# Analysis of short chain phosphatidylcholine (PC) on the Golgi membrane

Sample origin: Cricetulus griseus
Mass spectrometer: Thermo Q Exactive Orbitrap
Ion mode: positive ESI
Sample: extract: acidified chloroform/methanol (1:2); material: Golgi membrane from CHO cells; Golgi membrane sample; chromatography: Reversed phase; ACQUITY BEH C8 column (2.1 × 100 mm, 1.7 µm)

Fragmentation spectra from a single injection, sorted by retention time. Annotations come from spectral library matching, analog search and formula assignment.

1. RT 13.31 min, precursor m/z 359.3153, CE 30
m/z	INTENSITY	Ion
341.305	162	C21H41O3+ (loss of H2O)
123.117	217
119.049	79
111.117	126	C8H15+
109.101	357	C8H13+
97.102	268	C7H13+
95.086	478	C7H11+
85.102	581	C6H13+
83.086	262	C6H11+
81.070	260	C6H9+
71.086	834	C5H11+
69.071	208	C5H9+
67.055	153	C5H7+
57.071	999	C4H9+
Interpretation: C21H42O4, seen as [M+H]+: MG 18:0.

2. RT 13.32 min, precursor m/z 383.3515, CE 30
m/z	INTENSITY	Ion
127.112	31
110.105	91
109.101	999	C8H13+
81.070	30
69.071	21
67.055	82	C5H7+
57.071	70	C4H9+
Interpretation: The ion is C24H47O3+. Likely class: Fatty Acyls.

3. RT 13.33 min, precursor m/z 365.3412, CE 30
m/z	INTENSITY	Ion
123.117	31
110.105	88
109.101	999	C8H13+
97.102	21
95.086	42	C7H11+
85.102	28
83.086	27
81.070	62	C6H9+
71.086	36
69.071	35
67.055	166	C5H7+
57.071	56	C4H9+
Interpretation: The ion is C24H45O2+. Likely class: Fatty Acyls.

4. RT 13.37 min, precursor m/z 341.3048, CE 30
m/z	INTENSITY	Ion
341.304	526	C21H41O3+ precursor
314.341	124
123.117	157
109.101	264	C8H13+
101.024	120	C4H5O3+
97.101	218	C7H13+
95.086	377	C7H11+
85.102	476	C6H13+
83.086	276	C6H11+
81.070	226	C6H9+
71.086	722	C5H11+
69.071	200	C5H9+
57.071	999	C4H9+
57.034	223	C3H5O+
Interpretation: The ion is C21H41O3+. Likely class: Glycerolipids. Possibly an in-source product of 1.

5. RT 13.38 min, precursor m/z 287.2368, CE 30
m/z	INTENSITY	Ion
287.236	999	C20H31O+ precursor
269.226	387
203.179	137	C15H23+ (loss of C5H8O)
175.015	251
171.117	191	C13H15+ (loss of C7H16O)
131.085	198	C10H11+ (loss of C10H20O)
109.102	151	C8H13+ (loss of C12H18O)
105.070	350	C8H9+ (loss of C12H22O)
95.086	186	C7H11+ (loss of C13H20O)
83.086	151	C6H11+
81.070	145	C6H9+
71.086	316	C5H11+
69.071	213	C5H9+
57.071	549	C4H9+
Interpretation: The ion is C20H31O+.

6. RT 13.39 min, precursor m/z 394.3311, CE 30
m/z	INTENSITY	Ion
327.226	51
195.138	245	C12H19O2+ (loss of C12H25NO)
157.105	74
156.102	999	C8H14NO2+
139.094	44
138.091	455	C8H12NO+
123.117	87
109.101	107	C8H13+
95.086	74	C7H11+
83.086	51	C6H11+
81.070	58	C6H9+
71.086	48	C5H11+
69.071	96	C5H9+
57.071	83	C4H9+
Interpretation: The ion is C24H44NO3+.

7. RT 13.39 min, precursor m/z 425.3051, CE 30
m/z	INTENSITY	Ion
425.304	91	C28H41O3+ precursor
423.344	62
369.242	93
341.247	48	C23H33O2+ (loss of C5H8O)
339.231	34
323.236	35
321.221	34
313.179	50
299.236	148
283.169	42	C19H23O2+ (loss of C9H18O)
267.174	47	C19H23O+ (loss of C9H18O2)
211.111	144	C15H15O+
58.074	53
57.071	999	C4H9+
Interpretation: The ion is C28H41O3+.

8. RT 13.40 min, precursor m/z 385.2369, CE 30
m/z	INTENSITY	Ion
127.112	31
110.105	164
109.101	999	C8H13+
105.070	40	C8H9+
95.086	25
81.070	33
71.086	25
69.071	24
67.055	100	C5H7+
57.071	156	C4H9+
Interpretation: The ion is C24H33O4+. Likely class: Naphthalenes.

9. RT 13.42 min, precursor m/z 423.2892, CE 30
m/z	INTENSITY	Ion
423.288	27	C28H39O3+ precursor
369.241	25
367.226	34
340.234	28
339.231	103
311.163	24
299.236	27
283.169	78
267.174	31
227.106	41	C15H15O2+ (loss of C13H24O)
211.111	63	C15H15O+
58.074	35
57.071	999	C4H9+
Interpretation: The ion is C28H39O3+.
Possible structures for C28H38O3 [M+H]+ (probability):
- CC(C)(C)C1=CC(=C2C=C(C(C)(C)C)C(=O)C(C(C)(C)C=O)=C2)C=C(C(C)(C)C)C1=O (in silico) (12%)
- other (88%)

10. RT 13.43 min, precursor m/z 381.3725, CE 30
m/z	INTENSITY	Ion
322.310	21
137.132	30
127.112	36
123.117	51
111.117	46	C8H15+
109.101	999	C8H13+
97.101	48	C7H13+
95.086	55	C7H11+
83.086	57	C6H11+
81.070	42	C6H9+
71.086	33
69.071	80	C5H9+
67.055	72	C5H7+
57.071	95	C4H9+
Interpretation: The ion is C25H49O2+.

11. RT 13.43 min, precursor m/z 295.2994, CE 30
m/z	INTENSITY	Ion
295.299	619	C20H39O+ precursor
283.030	535
137.132	267	C10H17+ (loss of C10H22O)
123.117	721
111.117	333	C8H15+ (loss of C12H24O)
109.101	819	C8H13+ (loss of C12H26O)
97.102	690	C7H13+ (loss of C13H26O)
95.086	688	C7H11+
85.102	504	C6H13+
83.086	603	C6H11+
81.070	462	C6H9+
71.086	699	C5H11+
69.071	807	C5H9+
57.071	999	C4H9+
Interpretation: The ion is C20H39O+.

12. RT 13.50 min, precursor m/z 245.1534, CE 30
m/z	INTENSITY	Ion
245.153	999	C16H21O2+ precursor
243.174	44
226.180	19
217.159	46	C15H21O+ (loss of CO)
190.131	18
189.127	272	C13H17O+ (loss of C3H4O)
189.091	58	C12H13O2+ (loss of C4H8)
175.111	34	C12H15O+ (loss of C4H6O)
161.096	159	C11H13O+ (loss of C5H8O)
159.117	45	C12H15+ (loss of C4H6O2)
145.101	61	C11H13+ (loss of C5H8O2)
143.085	53	C11H11+ (loss of C5H10O2)
95.086	19	C7H11+ (loss of C9H10O2)
57.071	461	C4H9+ (loss of C12H12O2)
Interpretation: The ion is C16H21O2+.

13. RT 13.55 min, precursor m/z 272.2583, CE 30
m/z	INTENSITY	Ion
256.235	140
255.231	603
255.101	146
217.049	76
109.101	44	C8H13+ (loss of C8H21NO2)
95.086	58	C7H11+ (loss of C9H23NO2)
90.977	23
85.102	40	C6H13+ (loss of C10H21NO2)
83.086	45	C6H11+ (loss of C10H23NO2)
81.070	24
71.086	66	C5H11+
69.071	48	C5H9+
62.061	999	C2H8NO+
57.071	445	C4H9+
Interpretation: Fragments are those of a N-acylethanolamine. Mass fits NAE 14:0, C16H33NO2, as [M+H]+. Branching and the place of the chain on the backbone are not determined.

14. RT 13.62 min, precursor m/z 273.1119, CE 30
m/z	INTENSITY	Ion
273.112	391	C16H17O4+ precursor
256.105	65
255.232	119
255.101	379	C16H15O3+ (loss of H2O)
217.049	253	C12H9O4+ (loss of C4H8)
199.039	87	C12H7O3+ (loss of C4H10O)
95.086	33
62.061	190
58.074	40
57.071	999	C4H9+
Interpretation: The ion is C16H17O4+.
Possible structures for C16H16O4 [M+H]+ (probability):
- 4-tert-butylnaphthalene-2,6-dicarboxylic acid, CC(C)(C)c1cc(C(=O)O)cc2ccc(C(=O)O)cc12 (11%)
- 6-tert-butylnaphthalene-2,3-dicarboxylic acid, CC(C)(C)c1ccc2cc(C(=O)O)c(C(=O)O)cc2c1 (4%)
- 3-tert-butylnaphthalene-1,8-dicarboxylic acid, CC(C)(C)c1cc(C(=O)O)c2c(C(=O)O)cccc2c1 (3%)
- other (82%)

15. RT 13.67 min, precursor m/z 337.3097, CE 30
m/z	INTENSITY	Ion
151.148	215	C11H19+ (loss of C11H22O2)
137.132	276	C10H17+
135.117	223	C10H15+
123.117	467
111.117	411	C8H15+
109.101	634	C8H13+
97.101	636	C7H13+
95.086	667	C7H11+
85.102	423	C6H13+
83.086	812	C6H11+
81.070	522	C6H9+
71.086	619	C5H11+
69.071	647	C5H9+
57.071	999	C4H9+
Interpretation: The ion is C22H41O2+.

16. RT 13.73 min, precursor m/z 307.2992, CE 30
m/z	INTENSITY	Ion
307.299	484	C21H39O+ precursor
163.148	319	C12H19+ (loss of C9H20O)
123.117	540
121.101	371	C9H13+ (loss of C12H26O)
111.117	541	C8H15+ (loss of C13H24O)
109.101	621	C8H13+ (loss of C13H26O)
107.086	327	C8H11+
97.101	724	C7H13+
95.086	593	C7H11+
85.102	374	C6H13+
83.086	871	C6H11+
71.086	548	C5H11+
69.071	999	C5H9+
57.071	832	C4H9+
Interpretation: The ion is C21H39O+.

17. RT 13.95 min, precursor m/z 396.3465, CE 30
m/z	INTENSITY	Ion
158.117	942	C8H16NO2+
151.148	222	C11H19+
140.107	999	C8H14NO+
137.132	195	C10H17+
123.117	478
111.117	433	C8H15+
109.101	579	C8H13+
97.101	435	C7H13+
95.086	331	C7H11+
83.086	462	C6H11+
81.070	189	C6H9+
71.086	169	C5H11+
69.071	724	C5H9+
57.071	289	C4H9+
Interpretation: The ion is C24H46NO3+.

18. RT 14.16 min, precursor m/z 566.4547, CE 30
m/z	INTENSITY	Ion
566.453	46	C30H65NO6P+ precursor
368.352	27
277.177	30
184.073	145	C5H15NO4P+
125.000	33
123.117	23
105.111	44
104.107	999	C5H14NO+
86.097	80	C5H12N+
60.082	24
57.071	22
Interpretation: C30H65NO6P+; most likely C30H64NO6P as [M+H]+. No structure assigned.

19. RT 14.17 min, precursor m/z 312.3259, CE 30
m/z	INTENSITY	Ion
312.325	999	C20H42NO+ precursor
257.117	46
123.117	29
111.117	25	C8H15+
109.101	43	C8H13+
97.102	44	C7H13+
95.086	49	C7H11+
91.055	77
85.102	45	C6H13+
83.086	57	C6H11+
81.070	27	C6H9+
71.086	58	C5H11+
69.071	50	C5H9+
57.071	224	C4H9+
Interpretation: The ion is C20H42NO+.

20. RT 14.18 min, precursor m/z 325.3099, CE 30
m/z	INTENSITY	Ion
70.074	59
69.071	999	C5H9+
Interpretation: C21H41O2+; most likely C21H40O2 as [M+H]+. No structure assigned. Likely class: Fatty Acyls.
Possible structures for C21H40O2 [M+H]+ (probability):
- 3-Methyl-3-butenyl hexadecanoate, C=C(C)CCOC(=O)CCCCCCCCCCCCCCC (23%)
- 2-methylbut-1-enyl hexadecanoate, CCCCCCCCCCCCCCCC(=O)OC=C(C)CC (4%)
- other (73%)
